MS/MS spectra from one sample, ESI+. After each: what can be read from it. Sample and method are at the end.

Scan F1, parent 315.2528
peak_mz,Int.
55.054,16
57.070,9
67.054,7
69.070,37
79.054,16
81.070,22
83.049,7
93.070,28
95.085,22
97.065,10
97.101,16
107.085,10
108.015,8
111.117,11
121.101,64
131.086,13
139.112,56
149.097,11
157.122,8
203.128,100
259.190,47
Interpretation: [M+H]+ of Dibutyl sebacate (C18H34O4); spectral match. CCCCOC(=O)CCCCCCCCC(=O)OCCCC. Elutes at 2.4 min.

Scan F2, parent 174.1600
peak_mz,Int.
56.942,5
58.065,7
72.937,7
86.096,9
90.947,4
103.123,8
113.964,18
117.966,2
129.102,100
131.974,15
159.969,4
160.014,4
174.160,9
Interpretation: Fragment formulas: 129.102 C6H13N2O+, 103.123 C5H15N2+, 86.096 C5H12N+, 58.065 C3H8N+. Composition C8H20N3O+; not identified further. Elutes at 2.4 min.
Possible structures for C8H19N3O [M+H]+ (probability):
  1-[3-(dimethylamino)propyl]-3-ethylurea, CCNC(=O)NCCCN(C)C: 0.30
  3-[3-(dimethylamino)propyl]-1,1-dimethylurea, CN(C)CCCNC(=O)N(C)C: 0.03
  none of these: 0.67

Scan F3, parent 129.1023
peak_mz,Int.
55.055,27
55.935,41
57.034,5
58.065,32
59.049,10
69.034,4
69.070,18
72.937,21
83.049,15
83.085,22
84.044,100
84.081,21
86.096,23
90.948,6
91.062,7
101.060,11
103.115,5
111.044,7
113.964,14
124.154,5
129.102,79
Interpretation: Composition C6H13N2O+; not identified further. Elutes at 2.5 min.

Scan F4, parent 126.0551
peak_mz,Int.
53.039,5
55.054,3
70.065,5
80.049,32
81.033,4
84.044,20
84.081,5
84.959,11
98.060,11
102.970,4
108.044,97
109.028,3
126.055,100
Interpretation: Main product ions: 108.044 C6H6NO+, 98.060 C5H8NO+, 84.044 C4H6NO+, 80.049 C5H6N+. Ion C6H8NO2+, likely [M+H]+ of C6H7NO2; structure open. Elutes at 2.6 min.
Possible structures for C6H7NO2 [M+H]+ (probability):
  4-Aminocatechol, Nc1ccc(O)c(O)c1: 0.13
  3-aminobenzene-1,2-diol, Nc1cccc(O)c1O: 0.03
  4-aminobenzene-1,3-diol, Nc1ccc(O)cc1O: 0.03
  none of these: 0.81

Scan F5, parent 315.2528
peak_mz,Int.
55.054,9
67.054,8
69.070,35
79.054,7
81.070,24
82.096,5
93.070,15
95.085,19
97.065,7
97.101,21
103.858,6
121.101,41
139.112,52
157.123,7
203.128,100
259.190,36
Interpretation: Neutral formula C18H34O4 ([M+H]+); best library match Dibutyl sebacate, SMILES CCCCOC(=O)CCCCCCCCC(=O)OCCCC. Elutes at 2.5 min.

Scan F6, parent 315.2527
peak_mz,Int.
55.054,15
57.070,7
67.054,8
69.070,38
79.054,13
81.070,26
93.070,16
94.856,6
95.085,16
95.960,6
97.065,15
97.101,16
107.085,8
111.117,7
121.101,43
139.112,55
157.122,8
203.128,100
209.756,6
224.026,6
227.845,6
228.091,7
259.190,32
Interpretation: Fragment formulas: 259.190 C14H27O4+, 203.128 C10H19O4+, 139.112 C9H15O+, 121.101 C9H13+, 81.070 C6H9+, 69.070 C5H9+. Dibutyl sebacate, C18H34O4, [M+H]+, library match (level 2). SMILES CCCCOC(=O)CCCCCCCCC(=O)OCCCC. Elutes at 2.3 min.

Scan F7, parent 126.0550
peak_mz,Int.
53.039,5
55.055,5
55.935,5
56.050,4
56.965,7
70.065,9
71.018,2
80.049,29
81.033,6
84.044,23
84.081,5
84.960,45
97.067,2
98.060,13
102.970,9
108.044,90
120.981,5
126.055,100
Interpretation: Ion C6H8NO2+, likely [M+H]+ of C6H7NO2; structure open. Elutes at 2.3 min.
Possible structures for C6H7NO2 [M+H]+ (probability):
  4-aminobenzene-1,3-diol, Nc1ccc(O)cc1O: 0.14
  4-Aminocatechol, Nc1ccc(O)c(O)c1: 0.12
  3-aminobenzene-1,2-diol, Nc1cccc(O)c1O: 0.07
  2-aminobenzene-1,3-diol, Nc1c(O)cccc1O: 0.05
  aminohydroquinone, Nc1cc(O)ccc1O: 0.04
  none of these: 0.58

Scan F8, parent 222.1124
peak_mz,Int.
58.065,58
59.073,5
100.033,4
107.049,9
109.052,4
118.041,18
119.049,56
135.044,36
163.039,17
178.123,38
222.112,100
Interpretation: Assigned ions: 119.049 C8H7O+, 58.065 C3H8N+. Composition C12H16NO3+; not identified further. Elutes at 2.3 min.

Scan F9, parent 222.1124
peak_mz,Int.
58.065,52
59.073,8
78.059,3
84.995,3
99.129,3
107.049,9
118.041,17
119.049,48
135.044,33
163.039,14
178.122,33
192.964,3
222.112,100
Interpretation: Peaks explained: 178.122 C11H16NO+, 135.044 C8H7O2+, 119.049 C8H7O+, 58.065 C3H8N+. Composition C12H16NO3+; not identified further. Elutes at 2.5 min.

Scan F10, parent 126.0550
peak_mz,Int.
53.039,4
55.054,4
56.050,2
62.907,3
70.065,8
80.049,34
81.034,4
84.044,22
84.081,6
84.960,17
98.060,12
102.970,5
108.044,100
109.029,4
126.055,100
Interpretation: Ion C6H8NO2+, likely [M+H]+ of C6H7NO2; structure open. Elutes at 2.5 min.
Possible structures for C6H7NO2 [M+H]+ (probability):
  4-Aminocatechol, Nc1ccc(O)c(O)c1: 0.13
  3-aminobenzene-1,2-diol, Nc1cccc(O)c1O: 0.03
  4-aminobenzene-1,3-diol, Nc1ccc(O)cc1O: 0.03
  none of these: 0.81

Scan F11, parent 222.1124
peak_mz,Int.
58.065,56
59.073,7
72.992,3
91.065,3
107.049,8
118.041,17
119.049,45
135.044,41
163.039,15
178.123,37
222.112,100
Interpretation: Composition C12H16NO3+; not identified further. Elutes at 2.4 min.

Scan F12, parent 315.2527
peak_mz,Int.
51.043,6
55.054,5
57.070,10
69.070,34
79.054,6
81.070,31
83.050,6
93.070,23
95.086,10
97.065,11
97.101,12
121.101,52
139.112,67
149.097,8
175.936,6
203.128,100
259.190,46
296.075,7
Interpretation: Fragments: 259.190 C14H27O4+, 203.128 C10H19O4+, 139.112 C9H15O+, 121.101 C9H13+. Dibutyl sebacate, C18H34O4, [M+H]+, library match (level 2). SMILES CCCCOC(=O)CCCCCCCCC(=O)OCCCC. Elutes at 2.4 min.

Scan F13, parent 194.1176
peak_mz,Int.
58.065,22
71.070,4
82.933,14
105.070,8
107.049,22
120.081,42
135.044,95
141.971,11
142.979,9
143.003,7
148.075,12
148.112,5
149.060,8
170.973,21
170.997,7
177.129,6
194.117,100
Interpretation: Main product ions: 135.044 C8H7O2+, 120.081 C8H10N+, 107.049 C7H7O+. Ion C11H16NO2+, likely [M+H]+ of C11H15NO2; structure open. Elutes at 2.6 min.

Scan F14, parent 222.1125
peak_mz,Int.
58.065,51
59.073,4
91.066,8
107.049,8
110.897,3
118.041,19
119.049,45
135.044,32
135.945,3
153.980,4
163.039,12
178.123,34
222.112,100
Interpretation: Composition C12H16NO3+; not identified further. Elutes at 2.5 min.

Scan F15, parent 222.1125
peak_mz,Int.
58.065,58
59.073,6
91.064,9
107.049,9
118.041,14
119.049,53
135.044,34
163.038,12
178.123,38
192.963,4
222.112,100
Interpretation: Composition C12H16NO3+; not identified further. Elutes at 2.6 min.

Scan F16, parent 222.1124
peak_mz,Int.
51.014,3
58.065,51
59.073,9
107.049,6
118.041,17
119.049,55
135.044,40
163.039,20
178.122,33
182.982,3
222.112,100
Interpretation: Composition C12H16NO3+; not identified further. Elutes at 2.3 min.

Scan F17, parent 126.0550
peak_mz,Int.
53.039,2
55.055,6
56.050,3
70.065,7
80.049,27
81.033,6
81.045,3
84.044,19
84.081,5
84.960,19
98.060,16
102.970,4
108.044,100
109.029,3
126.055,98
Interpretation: Ion C6H8NO2+, likely [M+H]+ of C6H7NO2; structure open. Elutes at 2.5 min.
Possible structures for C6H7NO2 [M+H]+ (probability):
  4-Aminocatechol, Nc1ccc(O)c(O)c1: 0.13
  3-aminobenzene-1,2-diol, Nc1cccc(O)c1O: 0.03
  4-aminobenzene-1,3-diol, Nc1ccc(O)cc1O: 0.03
  none of these: 0.81

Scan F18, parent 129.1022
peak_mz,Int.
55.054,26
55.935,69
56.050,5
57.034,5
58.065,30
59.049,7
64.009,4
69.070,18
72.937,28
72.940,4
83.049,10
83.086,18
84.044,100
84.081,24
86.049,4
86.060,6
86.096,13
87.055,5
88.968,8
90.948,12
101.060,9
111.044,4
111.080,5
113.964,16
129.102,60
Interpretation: Assigned ions: 84.044 C4H6NO+, 58.065 C3H8N+, 55.054 C4H7+. Composition C6H13N2O+; not identified further. Elutes at 2.5 min.

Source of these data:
Instrument: Q Exactive
Run type: blank
Title: BAAT knockout mouse metabolome
